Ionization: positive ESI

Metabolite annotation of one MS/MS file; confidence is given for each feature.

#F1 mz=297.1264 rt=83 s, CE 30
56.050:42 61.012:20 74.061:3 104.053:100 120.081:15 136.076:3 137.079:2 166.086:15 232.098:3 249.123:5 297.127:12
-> [M+H]+ of H-Met-Phe-OH (C14H20N2O3S); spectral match. CSCCC(N)C(=O)NC(Cc1ccccc1)C(=O)O Regioisomers cannot be ruled out by MS2. Class: Organic acids and derivatives > Carboxylic acids and derivatives.
Peak formulas, by exact mass: 297.127 = precursor; 249.123 = C13H17N2O3+; 232.098 = C13H14NO3+; 166.086 = C9H12NO2+ (*NC(Cc1ccccc1)C(=O)O); 120.081 = C8H10N+ phenylalanine immonium; 104.053 = C4H10NS+ (*C(N)CCSC); 74.061 = C3H8NO+; 61.012 = C2H5S+; 56.050 = C3H6N+

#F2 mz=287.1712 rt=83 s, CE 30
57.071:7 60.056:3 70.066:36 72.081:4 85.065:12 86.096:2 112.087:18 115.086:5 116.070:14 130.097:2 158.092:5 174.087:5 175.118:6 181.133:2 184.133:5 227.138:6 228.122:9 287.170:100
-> Ion C12H23N4O4+, likely [M+H]+ of C12H22N4O4; structure open. Class: Carboxylic acids and derivatives. Estimated probability 0.96.
Peak formulas, by exact mass: 287.170 = precursor; 228.122 = C9H16N4O3+•; 184.133 = C10H18NO2+; 175.118 = C6H15N4O2+; 174.087 = C6H12N3O3+; 158.092 = C6H12N3O2+; 130.097 = C5H12N3O+; 116.070 = C5H10NO2+; 115.086 = C5H11N2O+; 112.087 = C5H10N3+; 86.096 = C5H12N+; 85.065 = C5H9O+; 72.081 = C4H10N+; 70.066 = C4H8N+; 57.071 = C4H9+

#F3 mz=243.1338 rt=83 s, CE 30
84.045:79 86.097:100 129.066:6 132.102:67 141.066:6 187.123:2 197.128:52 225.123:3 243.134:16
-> The ion is C11H19N2O4+. Class: Carboxylic acids and derivatives. May be an in-source fragment. Estimated probability 1.00.
Peak formulas, by exact mass: 243.134 = precursor; 197.128 = C10H17N2O2+; 141.066 = C6H9N2O2+; 132.102 = C6H14NO2+; 129.066 = C5H9N2O2+; 86.097 = C5H12N+; 84.045 = C4H6NO+

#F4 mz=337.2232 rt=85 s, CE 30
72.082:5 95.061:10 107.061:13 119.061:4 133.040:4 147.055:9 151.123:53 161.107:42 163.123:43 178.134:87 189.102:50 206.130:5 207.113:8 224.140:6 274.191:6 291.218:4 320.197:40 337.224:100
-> Ion C17H29N4O3+, likely [M+H]+ of C17H28N4O3; structure open. Class: Carboxylic acids and derivatives. Estimated probability 0.99.
Peak formulas, by exact mass: 337.224 = precursor; 320.197 = C17H26N3O3+; 291.218 = C16H27N4O+; 274.191 = C16H24N3O+; 224.140 = C11H18N3O2+; 207.113 = C11H15N2O2+; 206.130 = C11H16N3O+; 189.102 = C11H13N2O+; 178.134 = C10H16N3+; 163.123 = C10H15N2+; 161.107 = C10H13N2+; 151.123 = C9H15N2+; 147.055 = C8H7N2O+; 133.040 = C7H5N2O+; 119.061 = C7H7N2+; 107.061 = C6H7N2+; 95.061 = C5H7N2+; 72.082 = C4H10N+

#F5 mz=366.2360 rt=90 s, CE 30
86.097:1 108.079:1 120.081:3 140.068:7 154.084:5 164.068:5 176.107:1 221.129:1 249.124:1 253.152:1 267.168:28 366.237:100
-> Ion C17H33N3NaO4+, likely [M+Na]+ of C17H33N3O4; structure open. Estimated probability 0.97.
Peak formulas, by exact mass: 366.237 = precursor; 267.168 = C12H24N2NaO3+; 176.107 = C11H14NO+; 164.068 = C7H11NNaO2+; 154.084 = C6H13NNaO2+; 140.068 = C5H11NNaO2+; 120.081 = C8H10N+; 108.079 = C5H11NNa+; 86.097 = C5H12N+

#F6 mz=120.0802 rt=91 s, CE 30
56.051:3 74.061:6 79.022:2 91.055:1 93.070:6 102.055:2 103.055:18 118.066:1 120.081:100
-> The ion is C8H10N+. Estimated probability 1.00.
Peak formulas, by exact mass: 120.081 = precursor; 103.055 = C8H7+; 93.070 = C7H9+; 91.055 = C7H7+; 56.051 = C3H6N+

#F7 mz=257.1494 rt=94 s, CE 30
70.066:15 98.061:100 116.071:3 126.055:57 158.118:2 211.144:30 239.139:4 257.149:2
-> Ion C12H21N2O4+, likely [M+H]+ of C12H20N2O4; structure open. Class: Carboxylic acids and derivatives. Estimated probability 0.91.
Chance of each structure for C12H20N2O4 [M+H]+: 0.16 CCC(C)C(NC(=O)CN1CCCC1=O)C(=O)O; 0.12 CCC(C)C(NC(=O)C1CCCN1C=O)C(=O)O (in silico); 0.72 none of these
Peak formulas, by exact mass: 257.149 = precursor; 211.144 = C11H19N2O2+; 126.055 = C6H8NO2+; 98.061 = C5H8NO+; 70.066 = C4H8N+

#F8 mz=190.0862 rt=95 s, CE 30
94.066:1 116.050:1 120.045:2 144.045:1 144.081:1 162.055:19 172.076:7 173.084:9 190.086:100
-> Ion C11H12NO2+, likely [M+H]+ of C11H11NO2; structure open. Estimated probability 0.87.
Chance of each structure for C11H11NO2 [M+H]+: 0.06 2-(1-hydroxyethyl)-1H-quinolin-4-one, CC(O)c1cc(=O)c2ccccc2[nH]1; 0.04 Indole-3-propionic acid, O=C(O)CCc1c[nH]c2ccccc12; 0.90 none of these
Peak formulas, by exact mass: 190.086 = precursor; 173.084 = C11H11NO+•; 172.076 = C11H10NO+; 162.055 = C9H8NO2+; 144.081 = C10H10N+; 144.045 = C9H6NO+; 120.045 = C7H6NO+; 116.050 = C8H6N+; 94.066 = C6H8N+

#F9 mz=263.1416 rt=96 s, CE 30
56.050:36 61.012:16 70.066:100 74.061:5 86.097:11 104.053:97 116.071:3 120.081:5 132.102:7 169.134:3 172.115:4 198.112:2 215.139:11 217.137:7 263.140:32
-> Ion C11H23N2O3S+, likely [M+H]+ of C11H22N2O3S; structure open. Class: Carboxylic acids and derivatives. Estimated probability 0.98.
Chance of each structure for C11H22N2O3S [M+H]+: 0.42 methionylisoleucine, CCC(C)C(NC(=O)C(N)CCSC)C(=O)O; 0.58 none of these
Peak formulas, by exact mass: 263.140 = precursor; 217.137 = C10H21N2OS+; 215.139 = C10H19N2O3+; 132.102 = C6H14NO2+; 120.081 = C8H10N+; 104.053 = C4H10NS+; 86.097 = C5H12N+; 74.061 = C3H8NO+; 70.066 = C4H8N+; 61.012 = C2H5S+; 56.050 = C3H6N+

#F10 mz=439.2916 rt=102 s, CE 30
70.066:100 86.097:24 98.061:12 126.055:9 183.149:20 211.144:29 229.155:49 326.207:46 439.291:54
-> Ion C22H39N4O5+, likely [M+H]+ of C22H38N4O5; structure open. Class: Polypeptides. Estimated probability 1.00.
Chance of each structure for C22H38N4O5 [M+H]+: 0.04 CC(C)CC(N)C(=O)N1CCCC1C(=O)N1CCCC1C(=O)NC(CC(C)C)C(=O)O; 0.04 CCC(C)C(NC(=O)C1CCCN1C(=O)C1CCCN1C(=O)C(N)CC(C)C)C(=O)O (in silico); 0.03 CCC(C)C(N)C(=O)N1CCCC1C(=O)N1CCCC1C(=O)NC(C(=O)O)C(C)CC (in silico); 0.03 CCC(C)C(N)C(=O)N1CCCC1C(=O)N1CCCC1C(=O)NC(CC(C)C)C(=O)O (in silico); 0.86 none of these
Peak formulas, by exact mass: 439.291 = precursor; 326.207 = C16H28N3O4+; 229.155 = C11H21N2O3+; 211.144 = C11H19N2O2+; 183.149 = C10H19N2O+; 126.055 = C6H8NO2+; 98.061 = C5H8NO+; 86.097 = C5H12N+; 70.066 = C4H8N+

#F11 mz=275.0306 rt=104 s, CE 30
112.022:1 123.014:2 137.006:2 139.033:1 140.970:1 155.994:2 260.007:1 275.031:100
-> Ion C13H11N2OS2+; neutral C13H10N2OS2, RDBE 10; structure open.
Peak formulas, by exact mass: 275.031 = precursor; 260.007 = C12H8N2OS2+•; 155.994 = C6H6NS2+; 140.970 = C5H3NS2+•; 139.033 = C6H7N2S+; 137.006 = C7H5OS+; 123.014 = C6H5NS+•; 112.022 = C5H6NS+

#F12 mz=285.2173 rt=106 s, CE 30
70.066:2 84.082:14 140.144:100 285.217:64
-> Ion C15H29N2O3+, likely [M+H]+ of C15H28N2O3; structure open. Class: Carboxylic acids and derivatives. Estimated probability 0.94.
Chance of each structure for C15H28N2O3 [M+H]+: 0.09 CCCCCN1CCCC1C(=O)NC(C(=O)O)C(C)C; 0.05 CCCCCC=CCNCC(=O)NC(C(=O)O)C(C)C (in silico); 0.86 none of these
Peak formulas, by exact mass: 285.217 = precursor; 140.144 = C9H18N+; 84.082 = C5H10N+
